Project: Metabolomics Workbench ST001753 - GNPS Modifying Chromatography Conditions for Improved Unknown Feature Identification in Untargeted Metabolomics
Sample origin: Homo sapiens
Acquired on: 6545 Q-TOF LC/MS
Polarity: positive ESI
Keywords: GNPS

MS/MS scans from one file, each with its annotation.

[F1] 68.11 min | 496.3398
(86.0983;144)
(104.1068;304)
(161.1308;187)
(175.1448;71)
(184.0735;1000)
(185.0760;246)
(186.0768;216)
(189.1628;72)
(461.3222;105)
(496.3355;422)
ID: LPC 16:0, C24H50NO7P, [M+H]+; lysophosphatidylcholine by its class-specific fragments.
Peak formulas, by exact mass: 496.3355 = C24H51NO7P+ (precursor) | 189.1628 = C14H21+ | 184.0735 = C5H15NO4P+ | 104.1068 = C5H14NO+

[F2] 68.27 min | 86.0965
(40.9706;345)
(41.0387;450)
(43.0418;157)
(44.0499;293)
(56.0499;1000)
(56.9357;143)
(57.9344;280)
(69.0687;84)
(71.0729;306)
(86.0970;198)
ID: Likely formula C5H11N ([M+H]+, ion C5H12N+). Estimated probability 0.93.
Peak formulas, by exact mass: 86.0970 = C5H12N+ (precursor) | 69.0687 = C5H9+ (NH3 lost) | 56.0499 = C3H6N+ (C2H6 lost) | 44.0499 = C2H6N+ (C3H6 lost) | 41.0387 = C3H5+ (C2H7N lost)

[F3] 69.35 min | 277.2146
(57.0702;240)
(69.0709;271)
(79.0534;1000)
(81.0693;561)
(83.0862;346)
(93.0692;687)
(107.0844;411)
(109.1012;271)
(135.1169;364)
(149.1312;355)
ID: Level 4: C18H29O2+.
Peak formulas, by exact mass: 149.1312 = C11H17+ (C7H12O2 lost) | 135.1169 = C10H15+ (C8H14O2 lost) | 109.1012 = C8H13+ (C10H16O2 lost) | 107.0844 = C8H11+ (C10H18O2 lost) | 93.0692 = C7H9+ (C11H20O2 lost) | 83.0862 = C6H11+ (C12H18O2 lost) | 81.0693 = C6H9+ (C12H20O2 lost) | 79.0534 = C6H7+ (C12H22O2 lost) | 69.0709 = C5H9+ | 57.0702 = C4H9+

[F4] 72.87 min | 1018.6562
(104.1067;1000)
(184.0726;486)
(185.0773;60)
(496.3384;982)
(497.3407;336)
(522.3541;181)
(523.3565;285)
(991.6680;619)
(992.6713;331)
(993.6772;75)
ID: No annotation.

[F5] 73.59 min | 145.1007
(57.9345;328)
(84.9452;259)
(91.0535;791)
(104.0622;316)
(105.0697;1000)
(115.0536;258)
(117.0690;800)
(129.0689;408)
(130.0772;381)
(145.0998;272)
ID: Ion formula C11H13+; adduct and structure open. Estimated probability 1.00.
Peak formulas, by exact mass: 145.0998 = C11H13+ (precursor) | 130.0772 = C10H10+• | 129.0689 = C10H9+ (CH4 lost) | 117.0690 = C9H9+ (C2H4 lost) | 115.0536 = C9H7+ (C2H6 lost) | 105.0697 = C8H9+ (C3H4 lost) | 104.0622 = C8H8+• | 91.0535 = C7H7+ (C4H6 lost)

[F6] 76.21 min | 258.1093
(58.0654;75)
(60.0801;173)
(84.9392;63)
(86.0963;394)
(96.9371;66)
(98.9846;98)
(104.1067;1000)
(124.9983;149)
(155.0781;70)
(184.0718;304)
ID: [M+H]+, C8H20NO6P, C[N+](C)(C)CCOP(=O)([O-])OCC(O)CO, Glycero-3-phosphocholine [level 2].
Peak formulas, by exact mass: 184.0718 = C5H15NO4P+ (C3H6O2 lost) | 104.1067 = C5H14NO+ (C3H7O5P lost) | 98.9846 = H4O4P+ (C8H17NO2 lost) | 86.0963 = C5H12N+ (C3H9O6P lost) | 60.0801 = C3H10N+ (C5H11O6P lost) | 58.0654 = C3H8N+

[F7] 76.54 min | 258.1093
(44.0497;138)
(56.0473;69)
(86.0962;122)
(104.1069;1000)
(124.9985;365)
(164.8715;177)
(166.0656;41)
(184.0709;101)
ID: [M+H]+, C8H20NO6P, OC(CO)COP(=O)([O-])OCC[N+](C)(C)C, Glycero-3-phosphocholine [level 2].
Peak formulas, by exact mass: 124.9985 = C2H6O4P+ (C6H15NO2 lost) | 104.1069 = C5H14NO+ (C3H7O5P lost) | 86.0962 = C5H12N+ (C3H9O6P lost)

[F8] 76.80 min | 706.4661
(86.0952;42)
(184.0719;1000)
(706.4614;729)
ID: Not annotated.

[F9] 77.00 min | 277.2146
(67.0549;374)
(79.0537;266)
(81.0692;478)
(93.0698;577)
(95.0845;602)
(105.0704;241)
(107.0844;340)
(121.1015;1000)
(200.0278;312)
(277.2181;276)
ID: Ion formula C18H29O2+; adduct and structure open. Likely class: Fatty Acyls. Estimated probability 1.00.
Peak formulas, by exact mass: 277.2181 = C18H29O2+ (precursor) | 121.1015 = C9H13+ (C9H16O2 lost) | 107.0844 = C8H11+ (C10H18O2 lost) | 105.0704 = C8H9+ (C10H20O2 lost) | 95.0845 = C7H11+ (C11H18O2 lost) | 93.0698 = C7H9+ (C11H20O2 lost) | 81.0692 = C6H9+ (C12H20O2 lost) | 79.0537 = C6H7+ (C12H22O2 lost) | 67.0549 = C5H7+

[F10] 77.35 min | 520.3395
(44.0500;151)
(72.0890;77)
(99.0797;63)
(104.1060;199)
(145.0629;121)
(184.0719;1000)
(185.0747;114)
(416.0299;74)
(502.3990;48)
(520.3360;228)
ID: Fragments are those of a lysophosphatidylcholine. Mass fits LPC 18:2, C26H50NO7P, as [M+H]+. The chain is known only by its carbons and double bonds.
Peak formulas, by exact mass: 520.3360 = C26H51NO7P+ (precursor) | 184.0719 = C5H15NO4P+ | 104.1060 = C5H14NO+ | 99.0797 = C6H11O+ | 44.0500 = C2H6N+

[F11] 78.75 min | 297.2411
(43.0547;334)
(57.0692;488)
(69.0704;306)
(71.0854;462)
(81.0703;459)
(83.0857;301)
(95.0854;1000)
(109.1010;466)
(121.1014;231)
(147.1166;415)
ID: Formula only (level 4): ion C18H33O3+; adduct uncertain.
Peak formulas, by exact mass: 147.1166 = C11H15+ (C7H18O3 lost) | 121.1014 = C9H13+ (C9H20O3 lost) | 109.1010 = C8H13+ (C10H20O3 lost) | 95.0854 = C7H11+ | 83.0857 = C6H11+ | 81.0703 = C6H9+ | 71.0854 = C5H11+ | 69.0704 = C5H9+ | 57.0692 = C4H9+ | 43.0547 = C3H7+

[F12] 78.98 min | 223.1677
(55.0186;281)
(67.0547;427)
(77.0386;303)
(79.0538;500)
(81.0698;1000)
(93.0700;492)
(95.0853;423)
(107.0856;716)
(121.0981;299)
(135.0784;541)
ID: Ion formula C14H23O2+; adduct and structure open. Estimated probability 1.00.
Peak formulas, by exact mass: 107.0856 = C8H11+ (C6H12O2 lost) | 95.0853 = C7H11+ (C7H12O2 lost) | 93.0700 = C7H9+ (C7H14O2 lost) | 81.0698 = C6H9+ (C8H14O2 lost) | 79.0538 = C6H7+ (C8H16O2 lost) | 77.0386 = C6H5+ (C8H18O2 lost) | 67.0547 = C5H7+ (C9H16O2 lost) | 55.0186 = C3H3O+ (C11H20O lost)

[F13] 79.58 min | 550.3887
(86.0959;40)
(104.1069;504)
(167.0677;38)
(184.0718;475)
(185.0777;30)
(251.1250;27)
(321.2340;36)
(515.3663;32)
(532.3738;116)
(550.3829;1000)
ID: lysophosphatidylcholine; LPC 20:1; C28H56NO7P; [M+H]+. The chain is known only by its carbons and double bonds.
Peak formulas, by exact mass: 550.3829 = C28H57NO7P+ (precursor) | 532.3738 = C28H55NO6P+ (H2O lost) | 184.0718 = C5H15NO4P+ | 104.1069 = C5H14NO+ | 86.0959 = C5H12N+

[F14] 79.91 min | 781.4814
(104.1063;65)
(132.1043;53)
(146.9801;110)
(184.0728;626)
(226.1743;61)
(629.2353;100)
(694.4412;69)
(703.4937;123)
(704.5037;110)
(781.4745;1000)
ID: Unassigned.

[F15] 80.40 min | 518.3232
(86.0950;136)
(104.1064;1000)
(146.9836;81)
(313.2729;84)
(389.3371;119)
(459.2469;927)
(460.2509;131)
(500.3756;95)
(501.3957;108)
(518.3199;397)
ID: C24H50NO7P, [M+Na]+: LPC 16:0 or an isomer (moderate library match).
Peak formulas, by exact mass: 518.3199 = C24H50NNaO7P+ (precursor) | 459.2469 = C21H41NaO7P+ (C3H9N lost) | 313.2729 = C19H37O3+ | 146.9836 = C4H4O4P+ | 104.1064 = C5H14NO+

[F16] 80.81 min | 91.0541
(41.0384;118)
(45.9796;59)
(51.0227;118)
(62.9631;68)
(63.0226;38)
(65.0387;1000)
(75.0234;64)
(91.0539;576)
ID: Ion formula C7H7+; adduct and structure open. Estimated probability 0.99.
Peak formulas, by exact mass: 91.0539 = C7H7+ (precursor) | 65.0387 = C5H5+ (C2H2 lost) | 51.0227 = C4H3+ (C3H4 lost) | 41.0384 = C3H5+ (C4H2 lost)

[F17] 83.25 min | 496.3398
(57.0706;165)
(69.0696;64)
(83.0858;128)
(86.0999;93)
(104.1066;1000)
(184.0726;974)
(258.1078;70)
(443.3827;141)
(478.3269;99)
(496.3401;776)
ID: Level 3: LPC 16:0 | C24H50NO7P | [M+H]+.
Peak formulas, by exact mass: 496.3401 = C24H51NO7P+ (precursor) | 478.3269 = C24H49NO6P+ (H2O lost) | 258.1078 = C8H21NO6P+ | 184.0726 = C5H15NO4P+ | 104.1066 = C5H14NO+ | 83.0858 = C6H11+ | 69.0696 = C5H9+ | 57.0706 = C4H9+

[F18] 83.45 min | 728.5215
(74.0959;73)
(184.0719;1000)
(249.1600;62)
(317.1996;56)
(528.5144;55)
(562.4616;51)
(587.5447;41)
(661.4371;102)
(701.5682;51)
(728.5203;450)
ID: Fragments are those of a phosphatidylcholine. Mass fits PC 32:3, C40H74NO8P, as [M+H]+. Sum composition; the individual chains are not resolved.
Peak formulas, by exact mass: 728.5203 = C40H75NO8P+ (precursor) | 528.5144 = C36H66NO+ | 249.1600 = C12H26O3P+ | 184.0719 = C5H15NO4P+ | 74.0959 = C4H12N+

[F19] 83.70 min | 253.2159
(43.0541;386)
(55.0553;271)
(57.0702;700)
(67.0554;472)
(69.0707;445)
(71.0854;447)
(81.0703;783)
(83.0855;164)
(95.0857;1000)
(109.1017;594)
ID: Ion formula C16H29O2+; adduct and structure open. Estimated probability 1.00.
Peak formulas, by exact mass: 109.1017 = C8H13+ (C8H16O2 lost) | 95.0857 = C7H11+ (C9H18O2 lost) | 83.0855 = C6H11+ (C10H18O2 lost) | 81.0703 = C6H9+ (C10H20O2 lost) | 71.0854 = C5H11+ (C11H18O2 lost) | 69.0707 = C5H9+ (C11H20O2 lost) | 57.0702 = C4H9+ (C12H20O2 lost) | 55.0553 = C4H7+ (C12H22O2 lost) | 43.0541 = C3H7+

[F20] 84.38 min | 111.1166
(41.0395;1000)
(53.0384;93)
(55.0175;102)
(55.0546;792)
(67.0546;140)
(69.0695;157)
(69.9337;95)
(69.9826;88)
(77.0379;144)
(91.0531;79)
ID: Ion formula C8H15+; adduct and structure open. Estimated probability 1.00.
Peak formulas, by exact mass: 69.0695 = C5H9+ (C3H6 lost) | 67.0546 = C5H7+ (C3H8 lost) | 55.0546 = C4H7+ (C4H8 lost) | 53.0384 = C4H5+ (C4H10 lost) | 41.0395 = C3H5+ (C5H10 lost)

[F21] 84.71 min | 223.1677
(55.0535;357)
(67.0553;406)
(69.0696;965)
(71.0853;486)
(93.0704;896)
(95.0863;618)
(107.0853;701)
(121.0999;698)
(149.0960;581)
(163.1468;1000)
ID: Ion formula C14H23O2+; adduct and structure open. Estimated probability 1.00.
Peak formulas, by exact mass: 163.1468 = C12H19+ (C2H4O2 lost) | 149.0960 = C10H13O+ (C4H10O lost) | 121.0999 = C9H13+ (C5H10O2 lost) | 107.0853 = C8H11+ (C6H12O2 lost) | 95.0863 = C7H11+ (C7H12O2 lost) | 93.0704 = C7H9+ (C7H14O2 lost) | 71.0853 = C5H11+ (C9H12O2 lost) | 69.0696 = C5H9+ (C9H14O2 lost) | 67.0553 = C5H7+ (C9H16O2 lost) | 55.0535 = C4H7+ (C10H16O2 lost)

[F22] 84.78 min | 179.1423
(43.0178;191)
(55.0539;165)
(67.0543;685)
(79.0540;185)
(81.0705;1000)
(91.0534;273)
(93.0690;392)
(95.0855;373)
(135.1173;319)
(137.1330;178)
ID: Ion formula C12H19O+; adduct and structure open. Estimated probability 1.00.
Peak formulas, by exact mass: 137.1330 = C10H17+ (C2H2O lost) | 135.1173 = C10H15+ (C2H4O lost) | 95.0855 = C7H11+ (C5H8O lost) | 93.0690 = C7H9+ (C5H10O lost) | 91.0534 = C7H7+ (C5H12O lost) | 81.0705 = C6H9+ (C6H10O lost) | 79.0540 = C6H7+ (C6H12O lost) | 67.0543 = C5H7+ (C7H12O lost) | 55.0539 = C4H7+ (C8H12O lost) | 43.0178 = C2H3O+ (C10H16 lost)

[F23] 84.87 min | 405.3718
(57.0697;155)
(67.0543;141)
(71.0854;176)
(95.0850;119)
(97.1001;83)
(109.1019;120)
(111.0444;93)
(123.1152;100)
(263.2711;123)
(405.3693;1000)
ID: The ion is best explained as C27H49O2+.
Peak formulas, by exact mass: 405.3693 = C27H49O2+ (precursor) | 263.2711 = C19H35+ (C8H14O2 lost) | 111.0444 = C6H7O2+ | 109.1019 = C8H13+ | 97.1001 = C7H13+ | 95.0850 = C7H11+ | 71.0854 = C5H11+ | 67.0543 = C5H7+ | 57.0697 = C4H9+

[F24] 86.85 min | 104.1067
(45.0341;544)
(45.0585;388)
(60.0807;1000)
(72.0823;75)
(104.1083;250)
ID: Ion formula C5H14NO+; adduct and structure open. Likely class: Organonitrogen compounds. May be an in-source fragment. Estimated probability 1.00.
Peak formulas, by exact mass: 60.0807 = C3H10N+ (C2H4O lost) | 45.0341 = C2H5O+ (C3H9N lost)

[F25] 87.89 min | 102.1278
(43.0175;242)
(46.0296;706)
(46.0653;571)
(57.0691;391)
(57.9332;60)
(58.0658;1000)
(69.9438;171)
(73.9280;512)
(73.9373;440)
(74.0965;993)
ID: Likely formula C6H15N ([M+H]+, ion C6H16N+). Likely class: Organonitrogen compounds. Estimated probability 0.92.
Peak formulas, by exact mass: 74.0965 = C4H12N+ (C2H4 lost) | 58.0658 = C3H8N+ (C3H8 lost) | 57.0691 = C4H9+ (C2H7N lost) | 46.0653 = C2H8N+ (C4H8 lost)
Structure candidates for C6H15N [M+H]+, most likely first: Triethylamine, CCN(CC)CC (34%) | other (66%)

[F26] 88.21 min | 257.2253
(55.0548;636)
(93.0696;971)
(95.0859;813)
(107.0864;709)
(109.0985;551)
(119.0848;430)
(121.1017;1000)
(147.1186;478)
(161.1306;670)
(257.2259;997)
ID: Ion formula C19H29+; adduct and structure open. Estimated probability 1.00.
Peak formulas, by exact mass: 257.2259 = C19H29+ (precursor) | 121.1017 = C9H13+ (C10H16 lost) | 119.0848 = C9H11+ (C10H18 lost) | 107.0864 = C8H11+ (C11H18 lost) | 95.0859 = C7H11+ (C12H18 lost) | 93.0696 = C7H9+ (C12H20 lost) | 55.0548 = C4H7+

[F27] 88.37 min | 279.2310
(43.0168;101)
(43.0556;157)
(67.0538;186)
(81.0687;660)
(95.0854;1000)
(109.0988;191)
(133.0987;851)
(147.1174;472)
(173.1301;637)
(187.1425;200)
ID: Ion formula C18H31O2+; adduct and structure open. Estimated probability 0.98.
Peak formulas, by exact mass: 147.1174 = C11H15+ (C7H16O2 lost) | 95.0854 = C7H11+ (C11H20O2 lost) | 81.0687 = C6H9+ (C12H22O2 lost) | 67.0538 = C5H7+ | 43.0168 = C2H3O+

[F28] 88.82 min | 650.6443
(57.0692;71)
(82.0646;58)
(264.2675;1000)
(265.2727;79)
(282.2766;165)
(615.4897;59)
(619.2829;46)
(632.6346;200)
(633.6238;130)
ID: ceramide; Cer 18:1;O2/24:0; C42H83NO3; [M+H]+. Double-bond positions are not determined.
Peak formulas, by exact mass: 632.6346 = C42H82NO2+ (H2O lost) | 282.2766 = C18H36NO+ | 264.2675 = C18H34N+ | 82.0646 = C5H8N+ | 57.0692 = C4H9+

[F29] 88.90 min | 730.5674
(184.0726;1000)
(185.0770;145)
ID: Not annotated.

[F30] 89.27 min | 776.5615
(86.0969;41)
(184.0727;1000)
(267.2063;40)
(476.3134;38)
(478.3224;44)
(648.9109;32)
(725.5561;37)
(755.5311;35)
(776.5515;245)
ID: Ion formula C45H79NO7P+; adduct and structure open. Likely class: Glycerophospholipids. Estimated probability 0.97.
Peak formulas, by exact mass: 776.5515 = C45H79NO7P+ (precursor) | 267.2063 = C13H32O3P+ | 184.0727 = C5H15NO4P+ | 86.0969 = C5H12N+

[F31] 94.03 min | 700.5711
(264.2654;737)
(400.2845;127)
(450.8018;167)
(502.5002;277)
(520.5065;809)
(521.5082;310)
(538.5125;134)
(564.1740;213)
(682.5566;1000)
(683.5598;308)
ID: hexosylceramide; HexCer 18:1;O2/16:0; C40H77NO8; [M+H]+. Double-bond positions are not determined.
Peak formulas, by exact mass: 682.5566 = C40H76NO7+ (H2O lost) | 538.5125 = C38H66O+• | 520.5065 = C34H66NO2+ (C6H12O6 lost) | 502.5002 = C34H64NO+ (C6H14O7 lost)

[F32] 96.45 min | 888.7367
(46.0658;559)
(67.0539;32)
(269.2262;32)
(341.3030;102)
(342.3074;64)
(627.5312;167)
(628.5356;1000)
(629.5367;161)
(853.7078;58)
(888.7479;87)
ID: No annotation.

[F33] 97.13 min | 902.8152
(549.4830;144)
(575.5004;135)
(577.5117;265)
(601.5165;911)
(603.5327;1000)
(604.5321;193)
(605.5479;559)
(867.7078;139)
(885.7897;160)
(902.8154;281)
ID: triacylglycerol; TG 54:3; C57H104O6; [M+NH4]+. Sum composition; the individual chains are not resolved.
Peak formulas, by exact mass: 902.8154 = C57H108NO6+ (precursor) | 885.7897 = C57H105O6+ (NH3 lost) | 605.5479 = C39H73O4+ | 604.5321 = C38H70NO4+ | 603.5327 = C39H71O4+ | 601.5165 = C39H69O4+ | 575.5004 = C37H67O4+ | 549.4830 = C35H65O4+

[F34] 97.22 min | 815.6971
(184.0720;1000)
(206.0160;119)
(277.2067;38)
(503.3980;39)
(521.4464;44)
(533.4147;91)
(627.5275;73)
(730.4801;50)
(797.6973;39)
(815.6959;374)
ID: sphingomyelin; SM 42:1;O2; C47H95N2O6P; [M+H]+.
Peak formulas, by exact mass: 815.6959 = C47H96N2O6P+ (precursor) | 521.4464 = C28H62N2O4P+ | 184.0720 = C5H15NO4P+

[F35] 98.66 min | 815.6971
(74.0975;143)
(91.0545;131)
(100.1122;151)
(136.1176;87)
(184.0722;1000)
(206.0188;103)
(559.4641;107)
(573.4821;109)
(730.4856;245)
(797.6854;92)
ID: Level 3: SM 42:1;O2 | C47H95N2O6P | [M+H]+. Sum composition; the individual chains are not resolved.
Peak formulas, by exact mass: 797.6854 = C47H94N2O5P+ (H2O lost) | 184.0722 = C5H15NO4P+ | 100.1122 = C6H14N+ | 91.0545 = C7H7+ | 74.0975 = C4H12N+

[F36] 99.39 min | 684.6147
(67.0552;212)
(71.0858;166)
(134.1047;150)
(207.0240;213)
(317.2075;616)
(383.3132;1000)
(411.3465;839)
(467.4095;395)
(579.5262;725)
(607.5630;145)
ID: Level 3: TG 38:0 | C41H78O6 | [M+NH4]+. Sum composition; the individual chains are not resolved.
Peak formulas, by exact mass: 607.5630 = C39H75O4+ (C2H7NO2 lost) | 467.4095 = C29H55O4+ | 411.3465 = C25H47O4+ | 383.3132 = C23H43O4+ | 71.0858 = C5H11+ | 67.0552 = C5H7+

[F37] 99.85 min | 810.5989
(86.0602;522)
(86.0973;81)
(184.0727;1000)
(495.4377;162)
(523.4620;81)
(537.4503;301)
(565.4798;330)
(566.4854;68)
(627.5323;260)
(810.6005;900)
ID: phosphatidylcholine; PC 38:4; C46H84NO8P; [M+H]+. Sum composition; the individual chains are not resolved.
Peak formulas, by exact mass: 810.6005 = C46H85NO8P+ (precursor) | 627.5323 = C41H71O4+ (C5H14NO4P lost) | 565.4798 = C35H65O5+ | 537.4503 = C33H61O5+ | 495.4377 = C31H59O4+ | 184.0727 = C5H15NO4P+ | 86.0973 = C5H12N+ | 86.0602 = C4H8NO+

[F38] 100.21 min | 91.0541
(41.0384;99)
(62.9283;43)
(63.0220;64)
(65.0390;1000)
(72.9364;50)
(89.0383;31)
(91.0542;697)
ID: Ion formula C7H7+; adduct and structure open. Estimated probability 0.99.
Peak formulas, by exact mass: 91.0542 = C7H7+ (precursor) | 65.0390 = C5H5+ (C2H2 lost) | 63.0220 = C5H3+ (C2H4 lost) | 41.0384 = C3H5+ (C4H2 lost)
